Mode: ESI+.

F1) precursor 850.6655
146.988, 84
184.074, 999 = C12H10NO+
195.136, 58
661.569, 42 = C42H78O3P+
663.592, 53
667.619, 48
783.580, 92
787.576, 69
789.566, 158
790.585, 51
791.592, 44 = C47H84O7P+ (loss of C3H9N)
848.650, 110
850.660, 96 = C50H93NO7P+ precursor
ID: [M+H]+ of PC O-42:5, C50H92NO7P. Retention time: 12.1 min.

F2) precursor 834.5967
127.013, 50
142.101, 45
146.984, 280 = C4H4O4P+
164.997, 52
184.075, 999 = C12H10NO+
185.077, 150
207.997, 50
449.330, 50
627.528, 52
628.547, 47
649.514, 212
650.519, 156
650.564, 75
651.528, 94
652.528, 152
652.602, 71 = C44H78NO2+
654.550, 71
768.483, 53
773.504, 283
774.505, 81
774.549, 54
775.526, 212 = C45H76O8P+ (loss of C3H9N)
776.532, 77
776.572, 82
777.532, 180 = C44H76NO8P+•
831.413, 48
832.584, 479
834.602, 381 = C48H85NO8P+ precursor
ID: [M+H]+ of PC 40:6, C48H84NO8P. Retention time: 12.3 min.

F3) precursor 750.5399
91.058, 73
97.103, 66
120.968, 59 = C2H2O4P+
135.117, 49 = C10H15+
146.985, 108 = C4H4O4P+
161.131, 65
164.009, 230
184.075, 999 = C12H10NO+
185.075, 80
269.227, 61 = C20H29+
289.287, 54 = C21H37+
305.284, 70 = C21H37O+
307.301, 71
337.270, 54
361.273, 680 = C23H37O3+
362.278, 99
363.296, 68
364.256, 65
387.289, 76 = C25H39O3+
390.274, 79 = C20H41NO4P+
464.310, 52 = C23H47NO6P+
587.536, 58 = C39H71O3+
609.521, 61 = C41H69O3+
611.536, 54 = C41H71O3+
704.476, 69
705.474, 74
707.499, 177 = C41H72O7P+ (loss of C2H5N)
708.497, 113 = C40H71NO7P+ (loss of C3H6)
ID: Ion formula C43H77NO7P+; adduct and structure open. Class: Glycerophospholipids. Retention time: 12.3 min.

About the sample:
Sample origin: Homo sapiens
Acquired on: maXis
Sample: extract: ethyl acetate and methanol; material: sputum; clinical group: cystic fibrosis; method: Bruker maXis Impact II, C18 reversed-phase LC-MS/MS
Dataset: Longitudinal CF Sputum Samples
Accession: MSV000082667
